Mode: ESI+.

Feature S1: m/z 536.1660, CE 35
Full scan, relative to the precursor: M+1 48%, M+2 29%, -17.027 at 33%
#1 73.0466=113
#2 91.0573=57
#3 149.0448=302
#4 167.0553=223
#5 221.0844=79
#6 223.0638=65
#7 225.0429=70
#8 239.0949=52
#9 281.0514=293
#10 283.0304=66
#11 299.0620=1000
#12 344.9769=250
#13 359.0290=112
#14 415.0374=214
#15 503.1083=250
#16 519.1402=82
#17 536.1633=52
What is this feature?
No confident match or formula. RT 6.4 min.

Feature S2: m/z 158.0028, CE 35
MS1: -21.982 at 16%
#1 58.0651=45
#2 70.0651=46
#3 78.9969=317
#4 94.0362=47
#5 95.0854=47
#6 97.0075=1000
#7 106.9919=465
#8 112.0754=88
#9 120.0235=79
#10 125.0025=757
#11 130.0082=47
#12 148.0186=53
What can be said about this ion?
Not annotated. RT 6.4 min.

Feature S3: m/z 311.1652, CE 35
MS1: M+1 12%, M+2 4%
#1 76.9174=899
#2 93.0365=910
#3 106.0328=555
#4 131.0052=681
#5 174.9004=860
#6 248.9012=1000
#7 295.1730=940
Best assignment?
Unknown. RT 6.4 min.

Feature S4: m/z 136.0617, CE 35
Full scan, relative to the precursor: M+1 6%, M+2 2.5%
#1 67.0290=12 C3H3N2+ loss of C2H3N3
#2 92.0242=29 C4H2N3+ loss of CH4N2
#3 94.0399=37 C4H4N3+ loss of CH2N2
#4 109.0508=10 C4H5N4+ loss of HCN
#5 119.0352=193 C5H3N4+ loss of NH3
#6 136.0617=1000 C5H6N5+ precursor
Annotation?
[M+H]+, C5H5N5, Nc1ncnc2[nH]cnc12, Adenine [level 2]. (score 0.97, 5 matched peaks). RT 6.4 min.

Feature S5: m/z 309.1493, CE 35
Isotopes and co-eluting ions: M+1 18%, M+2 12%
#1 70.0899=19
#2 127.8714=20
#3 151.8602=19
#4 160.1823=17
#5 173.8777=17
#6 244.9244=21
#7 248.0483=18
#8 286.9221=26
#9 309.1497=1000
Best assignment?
Unknown. RT 6.4 min.

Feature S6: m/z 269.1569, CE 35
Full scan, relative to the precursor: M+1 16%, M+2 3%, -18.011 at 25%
#1 75.0259=531 C3H7S+
#2 91.0540=106 C7H7+
#3 93.0364=701 C3H9OS+
#4 95.0489=141 C6H7O+
#5 95.0852=48 C7H11+
#6 109.0646=91 C7H9O+
#7 116.0524=79
#8 117.0698=49 C9H9+
#9 119.0853=58 C9H11+
#10 123.0803=49 C8H11O+
#11 127.0572=85 C7H11S+
#12 141.0728=138 C8H13S+
#13 155.0887=95 C9H15S+
#14 159.1168=55 C12H15+
#15 165.0729=259 C10H13S+
#16 169.0678=156 C9H13OS+
#17 179.0887=325 C11H15S+ loss of C4H10O2
#18 183.0837=118 C10H15OS+ loss of C5H10O
#19 193.1044=338 C12H17S+ loss of C3H8O2
#20 197.0992=79 C11H17OS+ loss of C4H8O
#21 251.1464=1000 C15H23OS+ loss of H2O
#22 269.1571=117 C15H25O2S+ precursor
Best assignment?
The ion is best explained as C15H25O2S+. RT 6.4 min.

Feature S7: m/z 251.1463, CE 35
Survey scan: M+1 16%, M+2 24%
#1 75.0259=557 C3H7S+
#2 81.0698=73 C6H9+
#3 91.0541=212 C7H7+
#4 93.0365=487 C3H9OS+
#5 93.0696=66 C7H9+
#6 95.0490=96 C6H7O+
#7 98.9840=384
#8 105.0698=82 C8H9+
#9 117.0697=115 C9H9+
#10 119.0854=84 C9H11+
#11 131.0854=101 C10H11+
#12 151.0571=57 C9H11S+
#13 165.0728=284 C10H13S+ loss of C5H10O
#14 166.0807=101 C10H14S+•
#15 169.0679=221 C9H13OS+ loss of C6H10
#16 179.0886=232 C11H15S+ loss of C4H8O
#17 193.1044=547 C12H17S+ loss of C3H6O
#18 195.0836=108 C11H15OS+ loss of C4H8
#19 209.0993=59 C12H17OS+ loss of C3H6
#20 210.1070=83 C12H18OS+•
#21 233.1365=58 C15H21S+ loss of H2O
#22 251.1465=1000 C15H23OS+ precursor
Identity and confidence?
Formula only (level 4): ion C15H23OS+; adduct uncertain. Possibly an in-source product of S6. RT 6.4 min.

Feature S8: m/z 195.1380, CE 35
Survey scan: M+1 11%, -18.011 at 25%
#1 55.0177=206 C3H3O+
#2 55.0541=163 C4H7+
#3 57.0333=147 C3H5O+
#4 67.0542=164 C5H7+
#5 71.0490=262 C4H7O+
#6 71.9518=130
#7 79.0540=177 C6H7+
#8 81.0333=247 C5H5O+
#9 81.0697=285 C6H9+
#10 89.0595=146
#11 91.0540=259 C7H7+
#12 93.0697=355 C7H9+
#13 95.0489=744 C6H7O+
#14 99.0439=205 C5H7O2+ loss of C7H12
#15 107.0854=156 C8H11+ loss of C4H8O2
#16 109.0646=499 C7H9O+ loss of C5H10O
#17 119.0856=218 C9H11+ loss of C3H8O2
#18 135.1167=280 C10H15+ loss of C2H4O2
#19 137.0959=1000 C9H13O+ loss of C3H6O
#20 149.0959=126 C10H13O+ loss of C2H6O
#21 177.1274=266 C12H17O+ loss of H2O
#22 195.1379=348 C12H19O2+ precursor
Best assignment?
Composition C12H19O2+; not identified further. RT 6.5 min.

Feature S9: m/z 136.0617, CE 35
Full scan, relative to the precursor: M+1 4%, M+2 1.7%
#1 67.0290=13 C3H3N2+ loss of C2H3N3
#2 92.0242=37 C4H2N3+ loss of CH4N2
#3 94.0399=37 C4H4N3+ loss of CH2N2
#4 109.0508=16 C4H5N4+ loss of HCN
#5 119.0352=220 C5H3N4+ loss of NH3
#6 136.0618=1000 C5H6N5+ precursor
Annotation?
Adenine, C5H5N5, [M+H]+, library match (level 2). SMILES Nc1ncnc2[nH]cnc12. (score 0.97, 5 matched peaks). RT 6.5 min.

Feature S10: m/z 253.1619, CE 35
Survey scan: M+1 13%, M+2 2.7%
#1 75.0260=804 C3H7S+
#2 79.0542=107 C6H7+
#3 81.0697=138 C6H9+
#4 91.0541=149 C7H7+
#5 93.0365=900 C3H9OS+
#6 93.0697=121 C7H9+
#7 95.0855=103 C7H11+
#8 98.9840=276
#9 105.0698=128 C8H9+
#10 119.0854=178 C9H11+
#11 133.1010=139 C10H13+
#12 141.0729=174 C8H13S+
#13 155.0886=115 C9H15S+ loss of C6H10O
#14 157.0679=121 C8H13OS+ loss of C7H12
#15 161.1324=118 C12H17+ loss of C3H8OS
#16 167.0886=177 C10H15S+ loss of C5H10O
#17 171.0837=107 C9H15OS+ loss of C6H10
#18 181.1045=121 C11H17S+ loss of C4H8O
#19 193.1042=73 C12H17S+ loss of C3H8O
#20 211.1150=122 C12H19OS+ loss of C3H6
#21 235.1517=335 C15H23S+ loss of H2O
#22 253.1621=1000 C15H25OS+ precursor
What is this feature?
Formula only (level 4): ion C15H25OS+; adduct uncertain. RT 6.5 min.

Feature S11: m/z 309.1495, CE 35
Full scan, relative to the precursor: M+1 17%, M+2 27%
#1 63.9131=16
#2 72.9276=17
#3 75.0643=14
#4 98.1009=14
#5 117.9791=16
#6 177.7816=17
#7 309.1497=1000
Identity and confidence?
Not annotated. RT 6.5 min.

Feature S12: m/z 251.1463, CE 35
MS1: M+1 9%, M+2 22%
#1 75.0260=512 C3H7S+
#2 79.0543=45 C6H7+
#3 91.0541=185 C7H7+
#4 93.0366=589 C3H9OS+
#5 95.0490=59 C6H7O+
#6 98.9841=344
#7 105.0700=87 C8H9+
#8 117.0700=117 C9H9+
#9 119.0856=116 C9H11+
#10 131.0857=76 C10H11+
#11 131.9341=48
#12 141.0732=82 C8H13S+
#13 159.1168=54 C12H15+ loss of C3H8OS
#14 165.0731=183 C10H13S+ loss of C5H10O
#15 169.0680=183 C9H13OS+ loss of C6H10
#16 179.0891=265 C11H15S+ loss of C4H8O
#17 193.1046=392 C12H17S+ loss of C3H6O
#18 195.0837=100 C11H15OS+ loss of C4H8
#19 209.0986=47 C12H17OS+ loss of C3H6
#20 210.1069=76 C12H18OS+•
#21 233.1362=72 C15H21S+ loss of H2O
#22 251.1466=1000 C15H23OS+ precursor
What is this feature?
Formula only (level 4): ion C15H23OS+; adduct uncertain. May be an in-source fragment of S6. RT 6.5 min.

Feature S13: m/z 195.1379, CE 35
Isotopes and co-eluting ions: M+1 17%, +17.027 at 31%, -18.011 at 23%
#1 55.0178=122 C3H3O+
#2 55.0542=154 C4H7+
#3 67.0542=231 C5H7+
#4 71.0491=200 C4H7O+
#5 71.9519=180
#6 79.0542=213 C6H7+
#7 81.0335=162 C5H5O+
#8 81.0698=232 C6H9+
#9 89.0596=175
#10 91.0542=210 C7H7+
#11 93.0697=142 C7H9+
#12 95.0491=835 C6H7O+
#13 95.0856=113 C7H11+
#14 99.0440=211 C5H7O2+ loss of C7H12
#15 109.0647=322 C7H9O+ loss of C5H10O
#16 109.9587=141
#17 119.0857=128 C9H11+ loss of C3H8O2
#18 135.0804=120 C9H11O+ loss of C3H8O
#19 135.1168=234 C10H15+ loss of C2H4O2
#20 137.0961=1000 C9H13O+ loss of C3H6O
#21 177.1281=221 C12H17O+ loss of H2O
#22 195.1380=372 C12H19O2+ precursor
Identity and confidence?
Composition C12H19O2+; not identified further. RT 6.5 min.

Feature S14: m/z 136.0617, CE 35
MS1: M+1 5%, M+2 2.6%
#1 67.0290=15 C3H3N2+ loss of C2H3N3
#2 92.0242=31 C4H2N3+ loss of CH4N2
#3 94.0398=37 C4H4N3+ loss of CH2N2
#4 109.0508=12 C4H5N4+ loss of HCN
#5 119.0351=203 C5H3N4+ loss of NH3
#6 136.0617=1000 C5H6N5+ precursor
Annotation?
Level 2: Adenine | C5H5N5 | [M+H]+ | Nc1ncnc2[nH]cnc12. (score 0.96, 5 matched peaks). RT 6.5 min.

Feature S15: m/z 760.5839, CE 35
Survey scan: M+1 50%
#1 86.0963=50 C5H12N+
#2 124.9998=43 C2H6O4P+
#3 184.0737=1000 C5H15NO4P+
#4 760.5881=293 C42H83NO8P+ precursor
What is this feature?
PC 34:1, C42H82NO8P, [M+H]+; phosphatidylcholine by its class-specific fragments. RT 6.5 min.

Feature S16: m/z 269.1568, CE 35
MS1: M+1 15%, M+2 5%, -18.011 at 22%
#1 75.0261=592 C3H7S+
#2 91.0542=112 C7H7+
#3 93.0367=719 C3H9OS+
#4 95.0491=155 C6H7O+
#5 105.0699=65 C8H9+
#6 109.0648=77 C7H9O+
#7 116.0526=92
#8 117.0700=60 C9H9+
#9 119.0857=61 C9H11+
#10 123.0805=64 C8H11O+
#11 127.0575=82 C7H11S+
#12 141.0731=105 C8H13S+
#13 155.0888=117 C9H15S+
#14 159.1169=56 C12H15+
#15 165.0731=310 C10H13S+
#16 169.0680=172 C9H13OS+
#17 179.0889=293 C11H15S+ loss of C4H10O2
#18 183.0838=136 C10H15OS+ loss of C5H10O
#19 193.1045=317 C12H17S+ loss of C3H8O2
#20 197.0994=86 C11H17OS+ loss of C4H8O
#21 251.1464=1000 C15H23OS+ loss of H2O
#22 269.1570=145 C15H25O2S+ precursor
Best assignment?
Precursor ion composition C15H25O2S+; no structure assigned. RT 6.5 min.

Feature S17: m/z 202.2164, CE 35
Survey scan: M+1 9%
#1 58.0651=67 C3H8N+
#2 100.1120=302 C6H14N+
#3 142.1591=1000 C9H20N+ loss of C3H8O
#4 184.2062=49 C12H26N+ loss of H2O
#5 202.2167=650 C12H28NO+ precursor
Which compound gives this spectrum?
Ion C12H28NO+, likely [M+H]+ of C12H27NO; structure open. RT 6.5 min.
Candidates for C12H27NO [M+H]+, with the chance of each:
  4-(dibutylamino)butan-2-ol, CCCCN(CCCC)CCC(C)O (in silico) (16%)
  something else (84%)

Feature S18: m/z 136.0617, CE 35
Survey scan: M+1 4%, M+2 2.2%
#1 67.0290=11 C3H3N2+ loss of C2H3N3
#2 92.0243=32 C4H2N3+ loss of CH4N2
#3 94.0400=42 C4H4N3+ loss of CH2N2
#4 109.0510=14 C4H5N4+ loss of HCN
#5 119.0353=209 C5H3N4+ loss of NH3
#6 136.0619=1000 C5H6N5+ precursor
Best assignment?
Adenine, C5H5N5, [M+H]+, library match (level 2). SMILES Nc1ncnc2[nH]cnc12 No standard was run, so an isomer is possible. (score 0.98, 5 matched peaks). RT 6.6 min.

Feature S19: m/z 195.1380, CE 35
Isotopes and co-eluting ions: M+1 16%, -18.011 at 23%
#1 55.0179=149 C3H3O+
#2 55.0542=141 C4H7+
#3 57.0334=95 C3H5O+
#4 67.0542=127 C5H7+
#5 71.0491=226 C4H7O+
#6 71.9518=165
#7 79.0542=153 C6H7+
#8 81.0335=154 C5H5O+
#9 81.0699=179 C6H9+
#10 89.0598=131
#11 91.0542=137 C7H7+
#12 93.0698=203 C7H9+
#13 95.0491=810 C6H7O+
#14 105.0698=89 C8H9+ loss of C4H10O2
#15 107.0857=151 C8H11+ loss of C4H8O2
#16 109.0648=325 C7H9O+ loss of C5H10O
#17 109.9586=103
#18 119.0857=145 C9H11+ loss of C3H8O2
#19 135.1169=121 C10H15+ loss of C2H4O2
#20 137.0961=1000 C9H13O+ loss of C3H6O
#21 177.1277=176 C12H17O+ loss of H2O
#22 195.1380=247 C12H19O2+ precursor
Annotation?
Composition C12H19O2+; not identified further. RT 6.6 min.

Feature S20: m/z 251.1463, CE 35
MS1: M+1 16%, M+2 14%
#1 75.0259=560 C3H7S+
#2 91.0541=247 C7H7+
#3 93.0364=588 C3H9OS+
#4 95.0489=57 C6H7O+
#5 95.0853=54 C7H11+
#6 98.9840=330
#7 105.0697=61 C8H9+
#8 117.0697=97 C9H9+
#9 119.0855=96 C9H11+
#10 131.0854=62 C10H11+
#11 141.0731=86 C8H13S+
#12 159.1166=82 C12H15+ loss of C3H8OS
#13 165.0730=290 C10H13S+ loss of C5H10O
#14 166.0807=59 C10H14S+•
#15 169.0678=194 C9H13OS+ loss of C6H10
#16 179.0889=292 C11H15S+ loss of C4H8O
#17 181.1045=52 C11H17S+ loss of C4H6O
#18 193.1044=464 C12H17S+ loss of C3H6O
#19 195.0839=66 C11H15OS+ loss of C4H8
#20 209.0990=65 C12H17OS+ loss of C3H6
#21 233.1357=58 C15H21S+ loss of H2O
#22 251.1464=1000 C15H23OS+ precursor
Best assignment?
Level 4: C15H23OS+. May be an in-source fragment of S16. RT 6.6 min.

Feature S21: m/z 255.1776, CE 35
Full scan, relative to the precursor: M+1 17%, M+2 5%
#1 67.0542=98 C5H7+
#2 75.0260=868 C3H7S+
#3 81.0697=119 C6H9+
#4 93.0365=1000 C3H9OS+
#5 95.0333=44
#6 95.0854=110 C7H11+
#7 109.1010=91 C8H13+
#8 163.1482=49 C12H19+ loss of C3H8OS
#9 239.1830=183
Best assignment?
Precursor ion composition C15H27OS+; no structure assigned. RT 6.6 min.

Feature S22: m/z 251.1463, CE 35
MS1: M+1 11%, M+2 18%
#1 55.0542=82 C4H7+
#2 75.0259=1000 C3H7S+
#3 79.0541=128 C6H7+
#4 81.0697=85 C6H9+
#5 91.0541=179 C7H7+
#6 93.0365=931 C3H9OS+
#7 93.0697=80 C7H9+
#8 95.0854=117 C7H11+
#9 98.9841=220
#10 105.0697=212 C8H9+
#11 115.0573=139 C6H11S+
#12 119.0854=187 C9H11+
#13 127.0572=137 C7H11S+
#14 141.0727=228 C8H13S+
#15 157.0682=126 C8H13OS+ loss of C7H10
#16 159.1168=69 C12H15+ loss of C3H8OS
#17 161.1322=166 C12H17+ loss of C3H6OS
#18 167.0885=275 C10H15S+ loss of C5H8O
#19 169.0679=134 C9H13OS+ loss of C6H10
#20 171.0833=133 C9H15OS+ loss of C6H8
#21 181.1044=157 C11H17S+ loss of C4H6O
#22 235.1518=309
What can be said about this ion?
The ion is best explained as C15H23OS+. RT 6.6 min.

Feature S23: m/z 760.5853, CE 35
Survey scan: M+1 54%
#1 86.0963=53 C5H12N+
#2 124.9998=78 C2H6O4P+
#3 184.0736=1000 C5H15NO4P+
#4 760.5876=213 C42H83NO8P+ precursor
Best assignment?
[M+H]+ of PC 34:1, C42H82NO8P (rule-based lipid annotation). RT 6.6 min.

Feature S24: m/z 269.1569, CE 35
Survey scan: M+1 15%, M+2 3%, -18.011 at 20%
#1 75.0260=589 C3H7S+
#2 91.0541=117 C7H7+
#3 93.0365=755 C3H9OS+
#4 93.0697=58 C7H9+
#5 95.0490=148 C6H7O+
#6 105.0698=58 C8H9+
#7 109.0647=83 C7H9O+
#8 116.0525=96
#9 119.0854=57 C9H11+
#10 123.0805=65 C8H11O+
#11 127.0572=64 C7H11S+
#12 141.0729=105 C8H13S+
#13 155.0886=70 C9H15S+
#14 165.0730=318 C10H13S+
#15 169.0679=166 C9H13OS+
#16 179.0888=305 C11H15S+ loss of C4H10O2
#17 183.0837=122 C10H15OS+ loss of C5H10O
#18 193.1045=306 C12H17S+ loss of C3H8O2
#19 197.0992=79 C11H17OS+ loss of C4H8O
#20 251.1465=1000 C15H23OS+ loss of H2O
#21 251.1830=53
#22 269.1570=130 C15H25O2S+ precursor
Annotation?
Level 4: C15H25O2S+. RT 6.6 min.

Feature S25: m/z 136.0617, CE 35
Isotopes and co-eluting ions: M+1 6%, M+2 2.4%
#1 67.0290=14 C3H3N2+ loss of C2H3N3
#2 92.0243=29 C4H2N3+ loss of CH4N2
#3 94.0399=36 C4H4N3+ loss of CH2N2
#4 109.0508=11 C4H5N4+ loss of HCN
#5 112.0504=8
#6 119.0352=197 C5H3N4+ loss of NH3
#7 136.0618=1000 C5H6N5+ precursor
Best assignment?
Putatively Adenine (C5H5N5, [M+H]+): n1cnc(N)c2nc[nH]c12. Compound class: Organoheterocyclic compounds > Imidazopyrimidines. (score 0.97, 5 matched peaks). RT 6.6 min.

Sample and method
Sample origin: Homo sapiens
Instrument: Thermo Orbitrap Fusion Lumos Tribrid
Sample: material: pre-infusion CD19 CAR-T cells; clinical group: leukemia; method: reversed-phase positive mode; outcome: Long term responders; sample source: CAR-T cells
Title: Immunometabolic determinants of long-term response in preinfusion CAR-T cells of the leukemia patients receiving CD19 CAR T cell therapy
